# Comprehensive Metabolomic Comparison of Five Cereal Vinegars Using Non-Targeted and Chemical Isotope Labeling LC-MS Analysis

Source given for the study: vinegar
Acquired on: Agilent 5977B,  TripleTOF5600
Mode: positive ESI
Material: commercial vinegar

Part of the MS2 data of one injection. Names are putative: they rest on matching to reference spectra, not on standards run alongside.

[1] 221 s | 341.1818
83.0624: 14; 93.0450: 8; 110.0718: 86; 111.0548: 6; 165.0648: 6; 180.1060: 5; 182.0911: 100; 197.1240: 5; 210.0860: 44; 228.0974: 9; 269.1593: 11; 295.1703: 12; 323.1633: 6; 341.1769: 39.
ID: C15H25N4O5+; most likely C15H24N4O5 as [M+H]+. No structure assigned.
Peak assignments: 93.0450 C5H5N2+ | 110.0718 C5H8N3+ | 111.0548 C5H7N2O+ | 197.1240 C5H17N4O4+ (loss of C10H8O) | 228.0974 C9H14N3O4+ (loss of C6H11NO)
Ranked candidates for C15H24N4O5 [M+H]+: CC(C)CC(NC(=O)C(Cc1cnc[nH]1)NC(=O)C(C)O)C(=O)O (in silico) (0.09) | CCC(C)C(NC(=O)C(Cc1cnc[nH]1)NC(=O)C(C)O)C(=O)O (in silico) (0.03) | other (0.88)

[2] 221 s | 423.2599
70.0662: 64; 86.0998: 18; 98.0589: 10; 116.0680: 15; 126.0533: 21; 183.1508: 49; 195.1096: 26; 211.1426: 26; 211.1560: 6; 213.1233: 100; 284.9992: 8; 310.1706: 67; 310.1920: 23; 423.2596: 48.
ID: C21H35N4O5+; most likely C21H34N4O5 as [M+H]+. No structure assigned. Class: Polypeptides.
Peak assignments: 70.0662 C4H8N+ | 126.0533 C4H6N4O+• | 183.1508 C10H19N2O+ | 195.1096 C5H15N4O4+ | 211.1560 C10H19N4O+ | 213.1233 C10H17N2O3+ | 310.1920 C19H24N3O+ (loss of C2H11NO4) | 423.2596 precursor
Ranked candidates for C21H34N4O5 [M+H]+: CC(C)CC(N)C(=O)N1CCCC1C(=O)N1CCCC1C(=O)N1CCCC1C(=O)O (in silico) (0.12) | CCC(C)C(N)C(=O)N1CCCC1C(=O)N1CCCC1C(=O)N1CCCC1C(=O)O (in silico) (0.09) | other (0.79)

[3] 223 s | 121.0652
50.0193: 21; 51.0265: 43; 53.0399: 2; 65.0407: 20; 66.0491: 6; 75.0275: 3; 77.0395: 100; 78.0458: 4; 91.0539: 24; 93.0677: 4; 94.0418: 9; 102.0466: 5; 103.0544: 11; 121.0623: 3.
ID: The ion is C8H9O+.
Peak assignments: 77.0395 C6H5+ (loss of C2H4O) | 91.0539 C7H7+ (loss of CH2O) | 103.0544 C8H7+ (loss of H2O)

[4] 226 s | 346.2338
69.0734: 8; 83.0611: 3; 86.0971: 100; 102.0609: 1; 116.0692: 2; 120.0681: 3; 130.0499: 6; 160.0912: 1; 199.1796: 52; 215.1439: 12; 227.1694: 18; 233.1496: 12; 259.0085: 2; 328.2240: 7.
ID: C16H32N3O5+; most likely C16H31N3O5 as [M+H]+. No structure assigned. Class: Polypeptides.
Peak assignments: 86.0971 C5H12N+ | 130.0499 C5H8NO3+ | 199.1796 C11H23N2O+ (loss of C5H9NO4) | 215.1439 C15H19O+ (loss of CH13N3O4) | 233.1496 C10H21N2O4+ (loss of C6H11NO) | 328.2240 C16H30N3O4+ (loss of H2O)

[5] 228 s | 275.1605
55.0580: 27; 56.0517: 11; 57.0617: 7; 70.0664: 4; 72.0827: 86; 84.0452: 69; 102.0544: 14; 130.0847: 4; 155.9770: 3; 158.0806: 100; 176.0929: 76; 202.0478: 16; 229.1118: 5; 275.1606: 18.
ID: C12H23N2O5+; most likely C12H22N2O5 as [M+H]+. No structure assigned.
Peak assignments: 70.0664 C4H8N+ | 84.0452 C4H6NO+ (loss of C8H17NO4) | 102.0544 C4H8NO2+ (loss of C8H15NO3) | 158.0806 C7H12NO3+ (loss of C5H11NO2) | 176.0929 C7H14NO4+ (loss of C5H9NO) | 275.1606 precursor
Ranked candidates for C12H22N2O5 [M+H]+: CCOC(=O)C(CCC(=O)O)NC(=O)C(N)C(C)C (in silico) (0.20) | other (0.80)

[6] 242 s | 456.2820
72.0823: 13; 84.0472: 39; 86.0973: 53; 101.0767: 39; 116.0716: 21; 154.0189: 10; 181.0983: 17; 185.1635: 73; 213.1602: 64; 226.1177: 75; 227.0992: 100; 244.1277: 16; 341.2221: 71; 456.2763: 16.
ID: C21H38N5O6+; most likely C21H37N5O6 as [M+H]+. No structure assigned. Class: Carboxylic acids and derivatives.
Peak assignments: 86.0973 C5H12N+ | 116.0716 C5H10NO2+ | 181.0983 C9H13N2O2+ | 213.1602 C11H21N2O2+ | 226.1177 C10H16N3O3+ | 227.0992 C5H15N4O6+

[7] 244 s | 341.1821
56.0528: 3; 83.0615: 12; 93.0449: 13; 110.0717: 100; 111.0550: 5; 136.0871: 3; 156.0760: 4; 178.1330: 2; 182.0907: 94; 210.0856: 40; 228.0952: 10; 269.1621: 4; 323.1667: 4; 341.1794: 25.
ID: C15H25N4O5+; most likely C15H24N4O5 as [M+H]+. No structure assigned.
Peak assignments: 83.0615 C4H7N2+ | 93.0449 C5H5N2+ | 110.0717 C5H8N3+ | 111.0550 C5H7N2O+ | 341.1794 precursor
Ranked candidates for C15H24N4O5 [M+H]+: CC(C)CC(NC(=O)C(Cc1cnc[nH]1)NC(=O)C(C)O)C(=O)O (in silico) (0.09) | CCC(C)C(NC(=O)C(Cc1cnc[nH]1)NC(=O)C(C)O)C(=O)O (in silico) (0.03) | other (0.88)

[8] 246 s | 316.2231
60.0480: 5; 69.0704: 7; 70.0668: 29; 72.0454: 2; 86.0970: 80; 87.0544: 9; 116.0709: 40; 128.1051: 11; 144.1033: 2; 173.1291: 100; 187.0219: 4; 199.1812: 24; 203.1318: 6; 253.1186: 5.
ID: C15H30N3O4+; most likely C15H29N3O4 as [M+H]+. No structure assigned.
Peak assignments: 69.0704 C5H9+ | 86.0970 C5H12N+ | 87.0544 C3H7N2O+ | 116.0709 C5H10NO2+ | 173.1291 C8H17N2O2+ (loss of C7H13NO2) | 199.1812 C11H23N2O+ (loss of C4H7NO3)

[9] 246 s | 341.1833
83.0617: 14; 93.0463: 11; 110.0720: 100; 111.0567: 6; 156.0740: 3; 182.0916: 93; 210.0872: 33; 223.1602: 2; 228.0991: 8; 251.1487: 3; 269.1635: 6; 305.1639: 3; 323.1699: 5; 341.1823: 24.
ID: C15H25N4O5+; most likely C15H24N4O5 as [M+H]+. No structure assigned.
Peak assignments: 83.0617 C4H7N2+ | 110.0720 C5H8N3+ | 111.0567 C5H7N2O+ | 182.0916 C8H12N3O2+ (loss of C7H13NO3) | 210.0872 C9H12N3O3+ (loss of C6H13NO2) | 228.0991 C9H14N3O4+ (loss of C6H11NO) | 323.1699 C15H23N4O4+ (loss of H2O) | 341.1823 precursor
Ranked candidates for C15H24N4O5 [M+H]+: CC(C)CC(NC(=O)C(Cc1cnc[nH]1)NC(=O)C(C)O)C(=O)O (in silico) (0.09) | CCC(C)C(NC(=O)C(Cc1cnc[nH]1)NC(=O)C(C)O)C(=O)O (in silico) (0.03) | other (0.88)

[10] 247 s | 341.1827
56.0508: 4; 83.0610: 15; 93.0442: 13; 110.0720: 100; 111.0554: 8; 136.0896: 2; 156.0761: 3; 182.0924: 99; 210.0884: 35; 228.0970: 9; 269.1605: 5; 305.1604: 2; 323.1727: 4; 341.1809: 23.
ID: C15H25N4O5+; most likely C15H24N4O5 as [M+H]+. No structure assigned.
Peak assignments: 83.0610 C4H7N2+ | 93.0442 C5H5N2+ | 110.0720 C5H8N3+ | 111.0554 C5H7N2O+ | 182.0924 C8H12N3O2+ (loss of C7H13NO3) | 210.0884 C9H12N3O3+ (loss of C6H13NO2) | 228.0970 C9H14N3O4+ (loss of C6H11NO) | 269.1605 C12H21N4O3+ (loss of C3H4O2) | 341.1809 precursor
Ranked candidates for C15H24N4O5 [M+H]+: CC(C)CC(NC(=O)C(Cc1cnc[nH]1)NC(=O)C(C)O)C(=O)O (in silico) (0.09) | CCC(C)C(NC(=O)C(Cc1cnc[nH]1)NC(=O)C(C)O)C(=O)O (in silico) (0.03) | other (0.88)

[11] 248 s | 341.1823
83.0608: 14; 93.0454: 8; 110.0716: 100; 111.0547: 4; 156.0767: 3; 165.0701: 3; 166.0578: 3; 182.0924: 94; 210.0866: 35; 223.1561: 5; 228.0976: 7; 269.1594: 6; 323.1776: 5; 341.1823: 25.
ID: C15H25N4O5+; most likely C15H24N4O5 as [M+H]+. No structure assigned.
Peak assignments: 83.0608 C4H7N2+ | 93.0454 C5H5N2+ | 110.0716 C5H8N3+ | 111.0547 C5H7N2O+ | 182.0924 C8H12N3O2+ (loss of C7H13NO3) | 210.0866 C9H12N3O3+ (loss of C6H13NO2) | 228.0976 C9H14N3O4+ (loss of C6H11NO) | 269.1594 C12H21N4O3+ (loss of C3H4O2) | 341.1823 precursor
Ranked candidates for C15H24N4O5 [M+H]+: CC(C)CC(NC(=O)C(Cc1cnc[nH]1)NC(=O)C(C)O)C(=O)O (in silico) (0.09) | CCC(C)C(NC(=O)C(Cc1cnc[nH]1)NC(=O)C(C)O)C(=O)O (in silico) (0.03) | other (0.88)

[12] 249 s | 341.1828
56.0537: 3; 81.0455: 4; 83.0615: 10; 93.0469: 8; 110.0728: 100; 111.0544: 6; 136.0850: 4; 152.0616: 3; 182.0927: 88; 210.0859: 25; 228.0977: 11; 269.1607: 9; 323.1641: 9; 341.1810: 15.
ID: C15H25N4O5+; most likely C15H24N4O5 as [M+H]+. No structure assigned.
Peak assignments: 83.0615 C4H7N2+ | 111.0544 C5H7N2O+ | 182.0927 C8H12N3O2+ (loss of C7H13NO3) | 228.0977 C9H14N3O4+ (loss of C6H11NO) | 269.1607 C12H21N4O3+ (loss of C3H4O2) | 341.1810 precursor
Ranked candidates for C15H24N4O5 [M+H]+: CC(C)CC(NC(=O)C(Cc1cnc[nH]1)NC(=O)C(C)O)C(=O)O (in silico) (0.09) | CCC(C)C(NC(=O)C(Cc1cnc[nH]1)NC(=O)C(C)O)C(=O)O (in silico) (0.03) | other (0.88)

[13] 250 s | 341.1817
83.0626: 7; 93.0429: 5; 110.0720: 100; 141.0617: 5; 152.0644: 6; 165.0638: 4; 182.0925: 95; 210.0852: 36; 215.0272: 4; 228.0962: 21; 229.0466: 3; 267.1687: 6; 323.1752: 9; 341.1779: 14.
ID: C15H25N4O5+; most likely C15H24N4O5 as [M+H]+. No structure assigned.
Peak assignments: 110.0720 C5H8N3+ | 182.0925 C8H12N3O2+ (loss of C7H13NO3)
Ranked candidates for C15H24N4O5 [M+H]+: CC(C)CC(NC(=O)C(Cc1cnc[nH]1)NC(=O)C(C)O)C(=O)O (in silico) (0.09) | CCC(C)C(NC(=O)C(Cc1cnc[nH]1)NC(=O)C(C)O)C(=O)O (in silico) (0.03) | other (0.88)

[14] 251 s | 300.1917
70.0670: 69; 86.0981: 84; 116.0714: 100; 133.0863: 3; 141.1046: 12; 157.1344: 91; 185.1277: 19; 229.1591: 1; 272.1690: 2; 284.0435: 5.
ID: C14H26N3O4+; most likely C14H25N3O4 as [M+H]+. No structure assigned. Class: Carboxylic acids and derivatives.
Peak assignments: 116.0714 C5H10NO2+ (loss of C9H16N2O2) | 157.1344 C8H17N2O+ (loss of C6H9NO3) | 185.1277 C9H17N2O2+ (loss of C5H9NO2)
Ranked candidates for C14H25N3O4 [M+H]+: Ala-Ile-Pro, CCC(C)C(NC(=O)C(C)N)C(=O)N1CCCC1C(=O)O (0.11) | Ala-Leu-Pro, CC(C)CC(NC(=O)C(C)N)C(=O)N1CCCC1C(=O)O (0.09) | other (0.80)

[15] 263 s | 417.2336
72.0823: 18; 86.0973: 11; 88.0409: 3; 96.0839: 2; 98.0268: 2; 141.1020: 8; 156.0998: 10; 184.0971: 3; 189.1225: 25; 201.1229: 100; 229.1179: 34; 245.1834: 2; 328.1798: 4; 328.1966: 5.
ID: C18H33N4O7+; most likely C18H32N4O7 as [M+H]+. No structure assigned. Class: Polypeptides.
Peak assignments: 86.0973 C5H12N+ | 141.1020 C7H13N2O+ | 189.1225 C8H17N2O3+ | 201.1229 C9H17N2O3+ | 229.1179 C10H17N2O4+ (loss of C8H16N2O3)

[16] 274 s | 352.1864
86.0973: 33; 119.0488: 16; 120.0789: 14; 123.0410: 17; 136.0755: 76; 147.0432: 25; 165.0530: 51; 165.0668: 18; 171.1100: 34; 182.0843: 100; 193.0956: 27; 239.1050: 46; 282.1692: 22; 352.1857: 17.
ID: C17H26N3O5+; most likely C17H25N3O5 as [M+H]+. No structure assigned.
Peak assignments: 86.0973 C5H12N+ | 119.0488 C8H7O+ | 123.0410 C2H7N2O4+ | 136.0755 C8H10NO+ | 165.0530 C7H7N3O2+• | 165.0668 C8H9N2O2+ (loss of C9H17NO3) | 182.0843 C12H10N2+• | 239.1050 C14H13N3O+• | 282.1692 C15H24NO4+ (loss of C2H2N2O) | 352.1857 precursor
Ranked candidates for C17H25N3O5 [M+H]+: Leu-Gly-Tyr, CC(C)CC(N)C(=O)NCC(=O)NC(Cc1ccc(O)cc1)C(=O)O (0.51) | Ile-Gly-Tyr, CCC(C)C(N)C(=O)NCC(=O)NC(Cc1ccc(O)cc1)C(=O)O (0.07) | Gly-Leu-Tyr, CC(C)CC(NC(=O)CN)C(=O)NC(Cc1ccc(O)cc1)C(=O)O (0.04) | other (0.38)

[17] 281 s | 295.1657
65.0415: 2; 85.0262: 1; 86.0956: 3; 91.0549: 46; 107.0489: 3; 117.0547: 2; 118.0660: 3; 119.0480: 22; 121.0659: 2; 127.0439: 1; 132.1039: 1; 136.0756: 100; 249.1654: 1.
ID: The ion is C15H23N2O4+. Class: Carboxylic acids and derivatives.
Peak assignments: 91.0549 C7H7+ | 136.0756 C8H10NO+ (loss of C7H13NO3)

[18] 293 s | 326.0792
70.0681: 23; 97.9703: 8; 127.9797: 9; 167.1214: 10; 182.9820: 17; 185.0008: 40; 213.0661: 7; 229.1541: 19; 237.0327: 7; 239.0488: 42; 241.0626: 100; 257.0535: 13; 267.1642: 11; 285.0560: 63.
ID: No confident match or formula.

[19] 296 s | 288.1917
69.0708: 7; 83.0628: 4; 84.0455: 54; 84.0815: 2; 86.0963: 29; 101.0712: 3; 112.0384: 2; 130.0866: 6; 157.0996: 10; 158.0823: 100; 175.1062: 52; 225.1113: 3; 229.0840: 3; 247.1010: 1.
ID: C13H26N3O4+; most likely C13H25N3O4 as [M+H]+. No structure assigned. Class: Carboxylic acids and derivatives.
Peak assignments: 69.0708 C5H9+ | 84.0455 C4H6NO+ | 86.0963 C5H12N+ | 130.0866 C6H12NO2+ (loss of C7H14N2O2) | 158.0823 C7H12NO3+ (loss of C6H14N2O)

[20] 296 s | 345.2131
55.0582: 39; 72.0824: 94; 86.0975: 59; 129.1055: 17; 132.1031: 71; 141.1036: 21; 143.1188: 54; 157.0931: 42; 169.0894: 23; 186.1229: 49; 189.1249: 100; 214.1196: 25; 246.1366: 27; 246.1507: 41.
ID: C15H29N4O5+; most likely C15H28N4O5 as [M+H]+. No structure assigned. Class: Polypeptides.
Peak assignments: 86.0975 C5H12N+ | 132.1031 C6H14NO2+ | 141.1036 C7H13N2O+ | 143.1188 C7H15N2O+ | 169.0894 C12H11N+• | 186.1229 C8H16N3O2+ (loss of C7H13NO3) | 189.1249 C8H17N2O3+ (loss of C7H12N2O2) | 214.1196 C9H16N3O3+ (loss of C6H13NO2) | 246.1366 C14H18N2O2+•

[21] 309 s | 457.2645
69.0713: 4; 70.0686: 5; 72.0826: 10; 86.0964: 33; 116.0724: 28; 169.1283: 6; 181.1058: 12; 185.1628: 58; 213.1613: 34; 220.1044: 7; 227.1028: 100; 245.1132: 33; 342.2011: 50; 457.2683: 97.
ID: C21H37N4O7+; most likely C21H36N4O7 as [M+H]+. No structure assigned.
Peak assignments: 86.0964 C5H12N+ | 213.1613 C11H21N2O2+ | 227.1028 C10H15N2O4+ | 245.1132 C10H17N2O5+ | 342.2011 C16H28N3O5+ (loss of C5H9NO2) | 457.2683 precursor
Ranked candidates for C21H36N4O7 [M+H]+: CC(C)CC(NC(=O)C(N)C(C)C)C(=O)NC(CCC(=O)O)C(=O)N1CCCC1C(=O)O (in silico) (0.08) | CCC(C)C(NC(=O)C(N)C(C)C)C(=O)NC(CCC(=O)O)C(=O)N1CCCC1C(=O)O (in silico) (0.05) | other (0.87)

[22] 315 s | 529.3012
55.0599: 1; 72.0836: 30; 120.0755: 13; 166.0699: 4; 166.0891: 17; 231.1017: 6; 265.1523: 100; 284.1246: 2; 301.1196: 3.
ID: The ion is C28H41N4O6+. Class: Carboxylic acids and derivatives.
Peak assignments: 231.1017 C14H15O3+ | 265.1523 C9H21N4O5+

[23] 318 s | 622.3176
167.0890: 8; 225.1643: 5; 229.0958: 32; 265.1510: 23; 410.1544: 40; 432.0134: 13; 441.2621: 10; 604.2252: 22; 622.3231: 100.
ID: Not annotated.

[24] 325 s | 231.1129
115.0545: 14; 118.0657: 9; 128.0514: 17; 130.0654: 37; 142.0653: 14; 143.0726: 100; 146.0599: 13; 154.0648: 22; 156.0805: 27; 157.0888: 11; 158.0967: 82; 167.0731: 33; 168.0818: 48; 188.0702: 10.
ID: Putatively Tetrahydroharman-3-carboxylic acid (C13H14N2O2, [M+H]+): CC1NC(C(=O)O)Cc2c1[nH]c1ccccc21.
Peak assignments: 115.0545 C9H7+ (loss of C4H8N2O2) | 118.0657 C8H8N+ (loss of C5H7NO2) | 130.0654 C9H8N+ indolylmethyl (quinolinium) | 142.0653 C10H8N+ (loss of C3H7NO2) | 143.0726 C10H9N+• | 146.0599 C9H8NO+ (loss of C4H7NO) | 154.0648 C11H8N+ (loss of C2H7NO2) | 156.0805 C11H10N+ (loss of C2H5NO2) | 157.0888 C11H11N+• | 158.0967 C11H12N+ (loss of C2H3NO2) | 167.0731 C12H9N+• | 168.0818 C12H10N+ (loss of CH5NO2)

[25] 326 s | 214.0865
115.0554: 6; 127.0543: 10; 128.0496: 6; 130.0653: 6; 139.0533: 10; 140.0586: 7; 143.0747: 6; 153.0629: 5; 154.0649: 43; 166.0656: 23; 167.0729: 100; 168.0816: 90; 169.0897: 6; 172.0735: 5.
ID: The ion is C13H12NO2+.
Peak assignments: 115.0554 C9H7+ (loss of C4H5NO2) | 127.0543 C10H7+ (loss of C3H5NO2) | 128.0496 C9H6N+ (loss of C4H6O2) | 130.0653 C9H8N+ (loss of C4H4O2) | 139.0533 C11H7+ (loss of C2H5NO2) | 154.0649 C11H8N+ (loss of C2H4O2) | 166.0656 C12H8N+ (loss of CH4O2) | 167.0729 C12H9N+• | 168.0816 C12H10N+ (loss of CH2O2)

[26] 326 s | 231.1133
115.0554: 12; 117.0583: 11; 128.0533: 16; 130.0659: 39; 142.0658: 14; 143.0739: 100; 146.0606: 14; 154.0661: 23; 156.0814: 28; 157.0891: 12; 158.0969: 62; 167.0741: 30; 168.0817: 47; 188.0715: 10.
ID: Tetrahydroharman-3-carboxylic acid, C13H14N2O2, [M+H]+, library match (level 2). SMILES CC1NC(C(=O)O)Cc2c1[nH]c1ccccc21.
Peak assignments: 115.0554 C9H7+ (loss of C4H8N2O2) | 117.0583 C8H7N+• | 130.0659 C9H8N+ indolylmethyl (quinolinium) | 142.0658 C10H8N+ (loss of C3H7NO2) | 143.0739 C10H9N+• | 146.0606 C9H8NO+ (loss of C4H7NO) | 154.0661 C11H8N+ (loss of C2H7NO2) | 156.0814 C11H10N+ (loss of C2H5NO2) | 157.0891 C11H11N+• | 158.0969 C11H12N+ (loss of C2H3NO2) | 167.0741 C12H9N+• | 168.0817 C12H10N+ (loss of CH5NO2)

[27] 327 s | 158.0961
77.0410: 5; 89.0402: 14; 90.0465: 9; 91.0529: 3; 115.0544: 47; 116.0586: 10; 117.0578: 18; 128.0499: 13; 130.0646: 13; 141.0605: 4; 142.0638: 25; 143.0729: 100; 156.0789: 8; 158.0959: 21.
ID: The ion is C11H12N+. Possibly formed in the source.
Peak assignments: 115.0544 C9H7+ (loss of C2H5N) | 117.0578 C8H7N+• | 128.0499 C9H6N+ (loss of C2H6) | 130.0646 C9H8N+ (loss of C2H4) | 143.0729 C10H9N+• | 158.0959 precursor

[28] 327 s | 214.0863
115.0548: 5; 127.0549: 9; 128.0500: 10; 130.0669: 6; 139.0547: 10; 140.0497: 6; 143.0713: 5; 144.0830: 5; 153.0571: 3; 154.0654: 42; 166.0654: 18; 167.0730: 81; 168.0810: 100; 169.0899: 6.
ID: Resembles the [M+H]+ spectrum of ethyl 9H-carbazole-3-carboxylate (CCOC(=O)c1ccc2[nH]c3ccccc3c2c1, m/z 240.1019); the precursor differs by -C2H2. 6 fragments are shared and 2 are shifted. That gives C13H11NO2 ([M+H]+). The scaffold is a hypothesis.
Peak assignments: 115.0548 C9H7+ (loss of C4H5NO2) | 128.0500 C9H6N+ (loss of C4H6O2) | 139.0547 C11H7+ (loss of C2H5NO2) | 140.0497 C10H6N+ (loss of C3H6O2) | 154.0654 C11H8N+ (loss of C2H4O2) | 166.0654 C12H8N+ (loss of CH4O2) | 167.0730 C12H9N+• | 168.0810 C12H10N+ (loss of CH2O2)

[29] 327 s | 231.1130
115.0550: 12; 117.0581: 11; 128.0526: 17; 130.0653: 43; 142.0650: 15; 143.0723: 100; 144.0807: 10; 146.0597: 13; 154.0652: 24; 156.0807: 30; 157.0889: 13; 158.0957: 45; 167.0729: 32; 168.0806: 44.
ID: [M+H]+ of Tetrahydroharman-3-carboxylic acid (C13H14N2O2); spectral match. CC1NC(C(=O)O)Cc2c1[nH]c1ccccc21.
Peak assignments: 115.0550 C9H7+ (loss of C4H8N2O2) | 117.0581 C8H7N+• | 130.0653 C9H8N+ indolylmethyl (quinolinium) | 142.0650 C10H8N+ (loss of C3H7NO2) | 143.0723 C10H9N+• | 144.0807 C10H10N+ (loss of C3H5NO2) | 146.0597 C9H8NO+ (loss of C4H7NO) | 154.0652 C11H8N+ (loss of C2H7NO2) | 156.0807 C11H10N+ (loss of C2H5NO2) | 157.0889 C11H11N+• | 158.0957 C11H12N+ (loss of C2H3NO2) | 167.0729 C12H9N+• | 168.0806 C12H10N+ (loss of CH5NO2)

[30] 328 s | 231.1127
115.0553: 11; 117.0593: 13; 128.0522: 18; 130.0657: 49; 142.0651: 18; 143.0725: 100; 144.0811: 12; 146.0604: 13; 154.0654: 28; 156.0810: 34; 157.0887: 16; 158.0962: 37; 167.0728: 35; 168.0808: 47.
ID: Neutral formula C13H14N2O2 ([M+H]+); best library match Tetrahydroharman-3-carboxylic acid, SMILES CC1NC(C(=O)O)Cc2c1[nH]c1ccccc21.
Peak assignments: 115.0553 C9H7+ (loss of C4H8N2O2) | 130.0657 C9H8N+ indolylmethyl (quinolinium) | 142.0651 C10H8N+ (loss of C3H7NO2) | 143.0725 C10H9N+• | 144.0811 C10H10N+ (loss of C3H5NO2) | 146.0604 C9H8NO+ (loss of C4H7NO) | 154.0654 C11H8N+ (loss of C2H7NO2) | 156.0810 C11H10N+ (loss of C2H5NO2) | 157.0887 C11H11N+• | 158.0962 C11H12N+ (loss of C2H3NO2) | 167.0728 C12H9N+• | 168.0808 C12H10N+ (loss of CH5NO2)

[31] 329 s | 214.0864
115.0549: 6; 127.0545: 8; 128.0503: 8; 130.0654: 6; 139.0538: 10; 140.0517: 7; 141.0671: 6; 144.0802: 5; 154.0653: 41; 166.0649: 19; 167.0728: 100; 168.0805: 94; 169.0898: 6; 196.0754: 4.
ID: The ion is C13H12NO2+.
Peak assignments: 115.0549 C9H7+ (loss of C4H5NO2) | 127.0545 C10H7+ (loss of C3H5NO2) | 128.0503 C9H6N+ (loss of C4H6O2) | 130.0654 C9H8N+ (loss of C4H4O2) | 139.0538 C11H7+ (loss of C2H5NO2) | 144.0802 C10H10N+ (loss of C3H2O2) | 154.0653 C11H8N+ (loss of C2H4O2) | 166.0649 C12H8N+ (loss of CH4O2) | 167.0728 C12H9N+• | 168.0805 C12H10N+ (loss of CH2O2) | 196.0754 C13H10NO+ (loss of H2O)

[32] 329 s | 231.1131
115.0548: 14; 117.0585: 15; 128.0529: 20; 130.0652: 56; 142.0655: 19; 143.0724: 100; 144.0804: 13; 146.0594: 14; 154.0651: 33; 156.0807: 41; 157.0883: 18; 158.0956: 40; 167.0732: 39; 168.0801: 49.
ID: [M+H]+ of Tetrahydroharman-3-carboxylic acid (C13H14N2O2); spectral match. CC1NC(C(=O)O)Cc2c1[nH]c1ccccc21. Class: Harmala alkaloids.
Peak assignments: 115.0548 C9H7+ (loss of C4H8N2O2) | 117.0585 C8H7N+• | 130.0652 C9H8N+ indolylmethyl (quinolinium) | 142.0655 C10H8N+ (loss of C3H7NO2) | 143.0724 C10H9N+• | 144.0804 C10H10N+ (loss of C3H5NO2) | 146.0594 C9H8NO+ (loss of C4H7NO) | 154.0651 C11H8N+ (loss of C2H7NO2) | 156.0807 C11H10N+ (loss of C2H5NO2) | 157.0883 C11H11N+• | 158.0956 C11H12N+ (loss of C2H3NO2) | 167.0732 C12H9N+• | 168.0801 C12H10N+ (loss of CH5NO2)

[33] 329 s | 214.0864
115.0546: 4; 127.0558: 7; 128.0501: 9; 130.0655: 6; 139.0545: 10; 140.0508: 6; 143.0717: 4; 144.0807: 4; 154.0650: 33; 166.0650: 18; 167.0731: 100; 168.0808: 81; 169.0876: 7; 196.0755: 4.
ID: The ion is C13H12NO2+.
Peak assignments: 115.0546 C9H7+ (loss of C4H5NO2) | 128.0501 C9H6N+ (loss of C4H6O2) | 130.0655 C9H8N+ (loss of C4H4O2) | 139.0545 C11H7+ (loss of C2H5NO2) | 140.0508 C10H6N+ (loss of C3H6O2) | 144.0807 C10H10N+ (loss of C3H2O2) | 154.0650 C11H8N+ (loss of C2H4O2) | 166.0650 C12H8N+ (loss of CH4O2) | 167.0731 C12H9N+• | 168.0808 C12H10N+ (loss of CH2O2)
